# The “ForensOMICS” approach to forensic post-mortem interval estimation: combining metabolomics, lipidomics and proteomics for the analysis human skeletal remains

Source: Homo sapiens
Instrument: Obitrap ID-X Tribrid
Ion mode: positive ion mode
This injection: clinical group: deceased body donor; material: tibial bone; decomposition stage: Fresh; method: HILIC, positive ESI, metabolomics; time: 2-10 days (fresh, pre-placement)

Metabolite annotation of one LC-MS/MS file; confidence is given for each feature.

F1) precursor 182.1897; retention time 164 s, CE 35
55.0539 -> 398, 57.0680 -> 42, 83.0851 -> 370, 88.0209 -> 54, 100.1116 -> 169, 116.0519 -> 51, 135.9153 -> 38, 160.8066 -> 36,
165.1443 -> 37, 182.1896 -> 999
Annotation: The ion is C12H24N+. Class: Organonitrogen compounds. (p = 1.00).
Peak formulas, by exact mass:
- 55.0539 = C4H7+
- 83.0851 = C6H11+ (loss of C6H13N)
- 100.1116 = C6H14N+ (loss of C6H10)
- 182.1896 = C12H24N+ (precursor)

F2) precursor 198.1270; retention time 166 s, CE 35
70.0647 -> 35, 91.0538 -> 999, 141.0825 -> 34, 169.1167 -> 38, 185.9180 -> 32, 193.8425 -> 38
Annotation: The ion is C14H16N+. (p = 1.00).
Peak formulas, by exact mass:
- 91.0538 = C7H7+

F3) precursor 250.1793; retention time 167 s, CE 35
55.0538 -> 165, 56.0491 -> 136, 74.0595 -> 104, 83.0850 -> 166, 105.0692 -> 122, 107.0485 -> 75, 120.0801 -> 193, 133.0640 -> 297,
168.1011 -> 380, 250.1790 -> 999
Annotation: Ion C15H24NO2+, likely [M+H]+ of C15H23NO2; structure open. Class: Phenol ethers. (p = 0.96).
Candidates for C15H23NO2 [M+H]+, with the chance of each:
- 1-(cyclohexylamino)-3-phenoxypropan-2-ol, OC(CNC1CCCCC1)COc1ccccc1 (0.39)
- something else (0.61)
Peak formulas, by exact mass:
- 55.0538 = C4H7+
- 56.0491 = C3H6N+
- 74.0595 = C3H8NO+
- 83.0850 = C6H11+
- 105.0692 = C8H9+
- 107.0485 = C7H7O+
- 120.0801 = C8H10N+
- 133.0640 = C9H9O+
- 168.1011 = C9H14NO2+ (loss of C6H10)
- 250.1790 = C15H24NO2+ (precursor)

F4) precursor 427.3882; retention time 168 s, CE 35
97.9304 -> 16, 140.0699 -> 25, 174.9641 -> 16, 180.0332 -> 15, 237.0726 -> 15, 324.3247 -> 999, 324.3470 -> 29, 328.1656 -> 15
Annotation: The ion is C25H51N2O3+. (p = 0.93).
Candidates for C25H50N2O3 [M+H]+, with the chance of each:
- carboxymethyl-dimethyl-[3-(octadecanoylamino)propyl]azanium, CCCCCCCCCCCCCCCCCC(=O)NCCC[N+](C)(C)CC(=O)[O-] (0.42)
- CC(C)CCCCCCCCCCCCCCC(=O)NCCC[N+](C)(C)CC(=O)[O-] (0.07)
- something else (0.51)
Peak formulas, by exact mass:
- 324.3247 = C21H42NO+

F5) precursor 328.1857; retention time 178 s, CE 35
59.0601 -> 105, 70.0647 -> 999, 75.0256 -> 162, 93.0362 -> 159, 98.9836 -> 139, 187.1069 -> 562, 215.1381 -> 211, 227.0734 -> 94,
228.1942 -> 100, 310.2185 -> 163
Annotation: Ion C15H26N3O5+, likely [M+H]+ of C15H25N3O5; structure open. (p = 0.94).
Peak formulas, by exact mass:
- 59.0601 = C2H7N2+
- 70.0647 = C4H8N+
- 187.1069 = C8H15N2O3+
- 215.1381 = C10H19N2O3+
- 228.1942 = C13H26NO2+ (loss of C2N2O3)

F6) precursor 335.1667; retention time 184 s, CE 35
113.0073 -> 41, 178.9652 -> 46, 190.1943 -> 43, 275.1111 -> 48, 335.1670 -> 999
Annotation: The ion is C14H24N4NaO4+. Class: Carboxylic acids and derivatives. This ion alone may not settle the call. (p = 0.93)

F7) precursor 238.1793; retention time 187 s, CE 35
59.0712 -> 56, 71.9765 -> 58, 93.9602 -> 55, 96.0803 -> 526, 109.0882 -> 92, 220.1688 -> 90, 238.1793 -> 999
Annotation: The ion is C14H24NO2+. (p = 0.91).
Peak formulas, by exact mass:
- 96.0803 = C6H10N+
- 220.1688 = C14H22NO+ (loss of H2O)
- 238.1793 = C14H24NO2+ (precursor)

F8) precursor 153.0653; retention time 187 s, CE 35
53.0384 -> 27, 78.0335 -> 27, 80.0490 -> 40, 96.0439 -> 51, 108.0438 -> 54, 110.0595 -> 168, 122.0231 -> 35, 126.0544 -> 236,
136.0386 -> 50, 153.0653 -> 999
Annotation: C7H8N2O2, seen as [M+H]+; assigned to N1-Methyl-2-pyridone-5-carboxamide, Cn1cc(C(N)=O)ccc1=O. Class: Pyridines and derivatives. (p = 0.91).
Candidates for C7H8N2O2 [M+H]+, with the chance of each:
- N1-Methyl-2-pyridone-5-carboxamide, Cn1cc(C(N)=O)ccc1=O (0.91)
- 1-methyl-4-oxopyridine-2-carboxamide, Cn1ccc(=O)cc1C(N)=O (0.03)
- something else (0.06)
Peak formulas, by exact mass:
- 53.0384 = C4H5+
- 78.0335 = C5H4N+ (loss of C2H5NO2)
- 80.0490 = C5H6N+ (loss of C2H3NO2)
- 96.0439 = C5H6NO+ (loss of C2H3NO)
- 108.0438 = C6H6NO+ (loss of CH3NO)
- 110.0595 = C6H8NO+ (loss of HNCO)
- 122.0231 = C6H4NO2+ (loss of CH5N)
- 126.0544 = C6H8NO2+ (loss of HCN)
- 136.0386 = C7H6NO2+ (loss of NH3)
- 153.0653 = C7H9N2O2+ (precursor)

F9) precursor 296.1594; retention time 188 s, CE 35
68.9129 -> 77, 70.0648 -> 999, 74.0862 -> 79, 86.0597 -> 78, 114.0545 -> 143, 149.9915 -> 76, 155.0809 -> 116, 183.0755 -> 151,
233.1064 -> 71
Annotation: The ion is C14H22N3O4+. (p = 0.98).
Peak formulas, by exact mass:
- 70.0648 = C4H8N+
- 86.0597 = C4H8NO+
- 114.0545 = C5H8NO2+
- 155.0809 = C7H11N2O2+
- 183.0755 = C8H11N2O3+

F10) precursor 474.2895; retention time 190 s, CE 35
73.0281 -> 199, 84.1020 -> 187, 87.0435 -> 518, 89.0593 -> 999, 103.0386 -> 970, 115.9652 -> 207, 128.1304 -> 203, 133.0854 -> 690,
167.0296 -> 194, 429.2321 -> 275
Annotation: Ion C20H44NO11+, likely [M+NH4]+ of C20H40O11; structure open. (p = 0.95).
Candidates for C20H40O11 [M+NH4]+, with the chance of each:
- CCOC(=O)COCCOCCOCCOCCOCCOCCOCCOCCO (in silico) (0.13)
- COC(=O)CCOCCOCCOCCOCCOCCOCCOCCOCCO (0.06)
- something else (0.81)
Peak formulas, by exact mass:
- 73.0281 = C3H5O2+
- 87.0435 = C4H7O2+
- 89.0593 = C4H9O2+
- 103.0386 = C4H7O3+
- 133.0854 = C6H13O3+
- 429.2321 = C18H37O11+ (loss of C2H7N)

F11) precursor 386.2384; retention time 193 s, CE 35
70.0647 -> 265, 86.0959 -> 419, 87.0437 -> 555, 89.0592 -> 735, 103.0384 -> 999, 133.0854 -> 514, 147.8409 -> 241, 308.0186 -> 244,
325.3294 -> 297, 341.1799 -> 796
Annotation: The ion is C16H36NO9+. (p = 0.96).
Peak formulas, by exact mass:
- 87.0437 = C4H7O2+
- 89.0592 = C4H9O2+
- 103.0384 = C4H7O3+
- 133.0854 = C6H13O3+
- 341.1799 = C14H29O9+ (loss of C2H7N)

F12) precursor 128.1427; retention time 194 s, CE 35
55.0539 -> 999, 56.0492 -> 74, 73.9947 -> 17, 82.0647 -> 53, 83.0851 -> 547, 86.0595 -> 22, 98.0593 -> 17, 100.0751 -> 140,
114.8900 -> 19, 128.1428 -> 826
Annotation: The ion is C8H18N+. Class: Organonitrogen compounds. (p = 1.00).
Peak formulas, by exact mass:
- 55.0539 = C4H7+ (loss of C4H11N)
- 56.0492 = C3H6N+ (loss of C5H12)
- 83.0851 = C6H11+ (loss of C2H7N)
- 128.1428 = C8H18N+ (precursor)

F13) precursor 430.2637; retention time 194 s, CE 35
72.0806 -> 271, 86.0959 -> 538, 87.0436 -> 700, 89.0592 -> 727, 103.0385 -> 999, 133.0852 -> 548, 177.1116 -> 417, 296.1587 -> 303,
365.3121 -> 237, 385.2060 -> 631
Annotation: The ion is C18H40NO10+. (p = 0.97).
Peak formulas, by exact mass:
- 87.0436 = C4H7O2+
- 89.0592 = C4H9O2+
- 103.0385 = C4H7O3+
- 133.0852 = C6H13O3+
- 177.1116 = C8H17O4+
- 385.2060 = C16H33O10+ (loss of C2H7N)

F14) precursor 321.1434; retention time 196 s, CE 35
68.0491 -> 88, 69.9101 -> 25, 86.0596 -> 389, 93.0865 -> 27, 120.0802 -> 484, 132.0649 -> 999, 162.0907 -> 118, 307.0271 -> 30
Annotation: Ion C16H21N2O5+, likely [M+H]+ of C16H20N2O5; structure open. Class: Carboxylic acids and derivatives. (p = 1.00).
Candidates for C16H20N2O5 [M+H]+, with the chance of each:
- CC(=O)NC(Cc1ccccc1)C(=O)N1CC(O)CC1C(=O)O (in silico) (0.23)
- something else (0.77)
Peak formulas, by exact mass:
- 68.0491 = C4H6N+
- 86.0596 = C4H8NO+
- 120.0802 = C8H10N+
- 132.0649 = C5H10NO3+
- 162.0907 = C10H12NO+

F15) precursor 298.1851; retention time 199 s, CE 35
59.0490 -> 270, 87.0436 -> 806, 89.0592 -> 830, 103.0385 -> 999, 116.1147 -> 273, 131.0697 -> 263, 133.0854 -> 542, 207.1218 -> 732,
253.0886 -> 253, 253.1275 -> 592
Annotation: Tentative composition C12H28NO7+. (p = 0.82).
Peak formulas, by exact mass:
- 59.0490 = C3H7O+
- 87.0436 = C4H7O2+
- 89.0592 = C4H9O2+
- 103.0385 = C4H7O3+
- 131.0697 = C6H11O3+
- 133.0854 = C6H13O3+
- 207.1218 = C9H19O5+ (loss of C3H9NO2)
- 253.1275 = C10H21O7+ (loss of C2H7N)

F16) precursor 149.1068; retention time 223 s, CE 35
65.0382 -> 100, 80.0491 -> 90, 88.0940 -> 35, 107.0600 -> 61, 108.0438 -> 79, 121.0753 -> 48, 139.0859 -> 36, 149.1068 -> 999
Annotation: The ion is C9H13N2+. (p = 0.99).
Peak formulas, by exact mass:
- 65.0382 = C5H5+ (loss of C4H8N2)
- 80.0491 = C5H6N+ (loss of C4H7N)
- 107.0600 = C6H7N2+ (loss of C3H6)
- 121.0753 = C7H9N2+ (loss of C2H4)
- 149.1068 = C9H13N2+ (precursor)

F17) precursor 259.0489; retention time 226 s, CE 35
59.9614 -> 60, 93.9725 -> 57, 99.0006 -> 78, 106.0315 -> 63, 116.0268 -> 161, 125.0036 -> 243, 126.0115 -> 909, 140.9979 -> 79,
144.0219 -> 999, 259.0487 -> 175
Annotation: Ion C8H11N4O4S+, likely [M+H]+ of C8H10N4O4S; structure open. (p = 0.94).
Candidates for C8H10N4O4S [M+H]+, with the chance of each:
- CON=C(C(=O)NCC(=O)O)c1csc(N)n1 (in silico) (0.20)
- Nc1nc(C(C=O)=NOCC(N)C(=O)O)cs1 (0.04)
- something else (0.76)
Peak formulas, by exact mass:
- 99.0006 = C3H3N2S+
- 106.0315 = C3H8NOS+
- 116.0268 = C3H6N3S+
- 125.0036 = C4H3N3S+•
- 126.0115 = C4H4N3S+
- 144.0219 = C4H6N3OS+
- 259.0487 = C8H11N4O4S+ (precursor)

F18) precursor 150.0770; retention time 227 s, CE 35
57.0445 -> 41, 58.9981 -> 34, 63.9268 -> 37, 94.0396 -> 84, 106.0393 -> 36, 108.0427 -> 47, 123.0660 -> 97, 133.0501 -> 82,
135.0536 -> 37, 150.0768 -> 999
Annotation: Ion C6H8N5+, likely [M+H]+ of C6H7N5; structure open. (p = 0.94).
Candidates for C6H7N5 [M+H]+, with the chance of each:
- CNc1ncnc2nc[nH]c12 (0.20)
- something else (0.80)
Peak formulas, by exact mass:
- 57.0445 = C2H5N2+ (loss of C4H3N3)
- 94.0396 = C4H4N3+ (loss of C2H4N2)
- 106.0393 = C5H4N3+ (loss of CH4N2)
- 108.0427 = C4H4N4+•
- 123.0660 = C5H7N4+ (loss of HCN)
- 133.0501 = C6H5N4+ (loss of NH3)
- 135.0536 = C5H5N5+•
- 150.0768 = C6H8N5+ (precursor)

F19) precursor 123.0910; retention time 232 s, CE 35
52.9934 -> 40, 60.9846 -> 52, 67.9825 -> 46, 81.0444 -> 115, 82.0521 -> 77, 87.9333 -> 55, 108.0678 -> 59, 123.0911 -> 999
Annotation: Ion C7H11N2+, likely [M+H]+ of C7H10N2; structure open. (p = 0.91).
Candidates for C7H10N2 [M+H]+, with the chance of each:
- 2-Isopropylpyrazine, CC(C)c1cnccn1 (0.19)
- 2-Propylpyrazine, CCCc1cnccn1 (0.05)
- something else (0.76)
Peak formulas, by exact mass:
- 81.0444 = C4H5N2+ (loss of C3H6)
- 108.0678 = C6H8N2+•
- 123.0911 = C7H11N2+ (precursor)

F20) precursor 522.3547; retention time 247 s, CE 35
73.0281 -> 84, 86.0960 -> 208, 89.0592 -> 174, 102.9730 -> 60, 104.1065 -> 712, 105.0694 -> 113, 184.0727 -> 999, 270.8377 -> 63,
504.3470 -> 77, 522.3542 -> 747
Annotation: The ion is C26H53NO7P+. Class: Glycerophospholipids. (p = 1.00).
Peak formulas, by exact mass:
- 73.0281 = C3H5O2+
- 86.0960 = C5H12N+
- 104.1065 = C5H14NO+
- 105.0694 = C8H9+
- 184.0727 = C5H15NO4P+
- 522.3542 = C26H53NO7P+ (precursor)

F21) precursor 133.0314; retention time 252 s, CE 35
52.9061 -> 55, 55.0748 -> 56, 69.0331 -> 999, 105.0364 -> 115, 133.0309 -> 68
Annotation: The ion is C5H9O2S+. (p = 0.97).
Peak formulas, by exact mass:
- 69.0331 = C4H5O+ (loss of CH4OS)
- 105.0364 = C4H9OS+ (loss of CO)
- 133.0309 = C5H9O2S+ (precursor)

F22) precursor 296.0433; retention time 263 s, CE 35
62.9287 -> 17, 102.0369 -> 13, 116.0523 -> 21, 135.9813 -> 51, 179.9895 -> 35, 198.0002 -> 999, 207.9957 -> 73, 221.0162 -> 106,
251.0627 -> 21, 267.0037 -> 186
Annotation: No confident match or formula.

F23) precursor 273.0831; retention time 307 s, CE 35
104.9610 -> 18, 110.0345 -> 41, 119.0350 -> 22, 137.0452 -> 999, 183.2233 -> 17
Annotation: The ion is C10H9N8O2+. Class: Imidazopyrimidines. (p = 0.98).
Peak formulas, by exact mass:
- 110.0345 = C4H4N3O+
- 137.0452 = C5H5N4O+

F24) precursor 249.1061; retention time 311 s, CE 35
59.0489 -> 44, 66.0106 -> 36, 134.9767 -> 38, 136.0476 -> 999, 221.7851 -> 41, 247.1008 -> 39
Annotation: The ion is C8H14N6NaO2+. This ion alone may not settle the call. (p = 0.97).
Peak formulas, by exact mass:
- 59.0489 = C3H7O+
- 136.0476 = C4H7N3NaO+

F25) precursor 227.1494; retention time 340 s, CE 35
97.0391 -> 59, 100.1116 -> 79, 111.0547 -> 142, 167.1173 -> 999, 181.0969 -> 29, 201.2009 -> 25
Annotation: Tentative composition C10H19N4O2+. (p = 0.83).
Peak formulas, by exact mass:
- 97.0391 = C4H5N2O+
- 100.1116 = C6H14N+
- 111.0547 = C5H7N2O+
- 167.1173 = C9H15N2O+ (loss of CH4N2O)

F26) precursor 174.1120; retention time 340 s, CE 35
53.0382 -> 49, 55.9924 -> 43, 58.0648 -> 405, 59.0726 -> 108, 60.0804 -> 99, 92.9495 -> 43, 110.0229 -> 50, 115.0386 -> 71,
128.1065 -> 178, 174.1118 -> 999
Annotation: The ion is C8H16NO3+. (p = 0.99).
Candidates, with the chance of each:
- 5-oxo-2-(trimethylazaniumyl)pentanoate, C[N+](C)(C)C(CCC=O)C(=O)[O-] as [M+H]+ (0.08)
- C[N+](C)(C)CC(=O)CCC(=O)O as [M]+ (in silico) (0.03)
- something else (0.89)
Peak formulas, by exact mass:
- 53.0382 = C4H5+
- 58.0648 = C3H8N+
- 60.0804 = C3H10N+
- 115.0386 = C5H7O3+ (loss of C3H9N)
- 128.1065 = C7H14NO+ (loss of CH2O2)
- 174.1118 = C8H16NO3+ (precursor)

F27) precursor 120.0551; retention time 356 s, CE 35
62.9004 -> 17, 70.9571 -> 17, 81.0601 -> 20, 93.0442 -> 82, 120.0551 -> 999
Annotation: Ion C6H6N3+, likely [M+H]+ of C6H5N3; structure open. (p = 0.97).
Candidates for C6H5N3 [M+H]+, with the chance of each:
- 1H-imidazo[4,5-b]pyridine, c1cnc2nc[nH]c2c1 (0.37)
- Pyrazolopyrimidine, c1cnc2ccnn2c1 (0.17)
- imidazo[1,2-a]pyrazine, c1cn2ccnc2cn1 (0.04)
- something else (0.42)
Peak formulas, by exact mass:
- 93.0442 = C5H5N2+ (loss of HCN)
- 120.0551 = C6H6N3+ (precursor)

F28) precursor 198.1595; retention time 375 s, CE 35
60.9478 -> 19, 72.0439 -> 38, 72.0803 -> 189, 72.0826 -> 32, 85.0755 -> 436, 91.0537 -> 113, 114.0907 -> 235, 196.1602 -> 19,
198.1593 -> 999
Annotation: The ion is C10H20N3O+. (p = 0.97).
Peak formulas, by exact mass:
- 72.0439 = C3H6NO+
- 72.0803 = C4H10N+
- 85.0755 = C4H9N2+
- 91.0537 = C7H7+
- 114.0907 = C6H12NO+ (loss of C4H8N2)
- 198.1593 = C10H20N3O+ (precursor)

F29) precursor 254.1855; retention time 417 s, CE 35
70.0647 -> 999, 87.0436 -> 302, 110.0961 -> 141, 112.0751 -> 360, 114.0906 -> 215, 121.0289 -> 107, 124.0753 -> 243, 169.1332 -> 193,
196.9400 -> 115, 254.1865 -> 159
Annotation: Tentative composition C13H24N3O2+. (p = 0.78).
Peak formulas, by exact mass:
- 70.0647 = C4H8N+
- 87.0436 = C4H7O2+
- 110.0961 = C7H12N+
- 112.0751 = C6H10NO+
- 114.0906 = C6H12NO+
- 124.0753 = C7H10NO+
- 169.1332 = C9H17N2O+ (loss of C4H7NO)
- 254.1865 = C13H24N3O2+ (precursor)

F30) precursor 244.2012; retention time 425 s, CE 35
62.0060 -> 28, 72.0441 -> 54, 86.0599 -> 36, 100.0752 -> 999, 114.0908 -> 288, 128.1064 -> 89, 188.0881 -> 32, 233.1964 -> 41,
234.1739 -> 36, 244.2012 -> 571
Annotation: Ion C12H26N3O2+, likely [M+H]+ of C12H25N3O2; structure open. Class: Carboxylic acids and derivatives. (p = 0.94).
Candidates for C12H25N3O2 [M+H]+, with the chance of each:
- CCC(=O)NCCCCNCCCNC(C)=O (in silico) (0.11)
- CCC(=O)NCCCNCCCCNC(C)=O (in silico) (0.05)
- something else (0.84)
Peak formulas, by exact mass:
- 72.0441 = C3H6NO+
- 100.0752 = C5H10NO+
- 114.0908 = C6H12NO+
- 128.1064 = C7H14NO+
- 244.2012 = C12H26N3O2+ (precursor)

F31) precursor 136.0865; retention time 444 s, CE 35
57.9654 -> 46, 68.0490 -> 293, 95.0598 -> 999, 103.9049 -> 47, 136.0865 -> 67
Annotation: The ion is C7H10N3+. (p = 1.00).
Peak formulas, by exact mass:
- 68.0490 = C4H6N+ (loss of C3H4N2)
- 95.0598 = C5H7N2+ (loss of C2H3N)
- 136.0865 = C7H10N3+ (precursor)

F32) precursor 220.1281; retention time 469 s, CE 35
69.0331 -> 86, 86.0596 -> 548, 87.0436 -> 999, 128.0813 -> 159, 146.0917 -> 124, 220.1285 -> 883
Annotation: Ion C8H18N3O4+, likely [M+H]+ of C8H17N3O4; structure open. (p = 1.00).
Candidates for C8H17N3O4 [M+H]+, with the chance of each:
- NC(N)=NCCCC(=O)OCC(O)CO (in silico) (0.19)
- NC(N)=NCCCC(=O)OC(CO)CO (in silico) (0.04)
- something else (0.77)
Peak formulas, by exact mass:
- 69.0331 = C4H5O+
- 86.0596 = C4H8NO+
- 87.0436 = C4H7O2+
- 128.0813 = C5H10N3O+ (loss of C3H8O3)
- 146.0917 = C5H12N3O2+ (loss of C3H6O2)
- 220.1285 = C8H18N3O4+ (precursor)

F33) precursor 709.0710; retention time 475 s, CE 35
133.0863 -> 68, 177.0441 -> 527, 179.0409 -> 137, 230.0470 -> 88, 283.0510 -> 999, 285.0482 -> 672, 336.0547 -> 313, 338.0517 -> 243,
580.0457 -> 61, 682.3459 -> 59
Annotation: Not annotated.

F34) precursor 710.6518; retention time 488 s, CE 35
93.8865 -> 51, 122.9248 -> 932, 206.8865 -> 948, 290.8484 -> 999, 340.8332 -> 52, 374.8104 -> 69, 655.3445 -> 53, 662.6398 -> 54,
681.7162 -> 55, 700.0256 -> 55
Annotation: Not annotated.

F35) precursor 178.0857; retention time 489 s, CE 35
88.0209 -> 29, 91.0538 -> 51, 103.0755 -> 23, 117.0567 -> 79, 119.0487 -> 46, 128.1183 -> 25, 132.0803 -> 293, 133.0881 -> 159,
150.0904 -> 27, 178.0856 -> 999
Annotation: Ion C10H12NO2+, likely [M+H]+ of C10H11NO2; structure open. (p = 0.78).
Peak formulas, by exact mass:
- 91.0538 = C7H7+ (loss of C3H5NO2)
- 117.0567 = C8H7N+•
- 119.0487 = C8H7O+ (loss of C2H5NO)
- 132.0803 = C9H10N+ (loss of CH2O2)
- 150.0904 = C9H12NO+ (loss of CO)
- 178.0856 = C10H12NO2+ (precursor)

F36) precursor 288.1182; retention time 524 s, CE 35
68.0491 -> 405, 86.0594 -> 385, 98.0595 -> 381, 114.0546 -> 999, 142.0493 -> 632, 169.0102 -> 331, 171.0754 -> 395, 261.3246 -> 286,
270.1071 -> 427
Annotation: Ion C11H18N3O6+, likely [M+H]+ of C11H17N3O6; structure open. Class: Carboxylic acids and derivatives. (p = 0.81).
Peak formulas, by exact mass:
- 68.0491 = C4H6N+
- 86.0594 = C4H8NO+
- 98.0595 = C5H8NO+
- 114.0546 = C5H8NO2+
- 142.0493 = C6H8NO3+
- 169.0102 = C5H3N3O4+•
- 171.0754 = C7H11N2O3+
- 270.1071 = C11H16N3O5+ (loss of H2O)

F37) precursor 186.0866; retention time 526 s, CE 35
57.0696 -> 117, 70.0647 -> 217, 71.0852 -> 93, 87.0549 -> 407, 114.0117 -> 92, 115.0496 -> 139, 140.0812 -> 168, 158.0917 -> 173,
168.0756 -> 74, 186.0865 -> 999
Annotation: Tentative composition C7H12N3O3+. (p = 0.72).
Peak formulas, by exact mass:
- 57.0696 = C4H9+
- 70.0647 = C4H8N+
- 71.0852 = C5H11+
- 87.0549 = C3H7N2O+ (loss of C4H5NO2)
- 115.0496 = C4H7N2O2+ (loss of C3H5NO)
- 140.0812 = C6H10N3O+ (loss of CH2O2)
- 158.0917 = C6H12N3O2+ (loss of CO)
- 168.0756 = C7H10N3O2+ (loss of H2O)
- 186.0865 = C7H12N3O3+ (precursor)

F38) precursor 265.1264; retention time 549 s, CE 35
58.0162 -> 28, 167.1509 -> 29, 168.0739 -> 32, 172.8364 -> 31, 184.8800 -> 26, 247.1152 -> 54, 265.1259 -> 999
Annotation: Ion C10H18N4NaO3+, likely [M+Na]+ of C10H18N4O3; structure open. Class: Carboxylic acids and derivatives. This ion alone may not settle the call. (p = 0.93).
Peak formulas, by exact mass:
- 168.0739 = C5H11N3NaO2+ (loss of C5H7NO)
- 247.1152 = C10H16N4NaO2+ (loss of H2O)
- 265.1259 = C10H18N4NaO3+ (precursor)
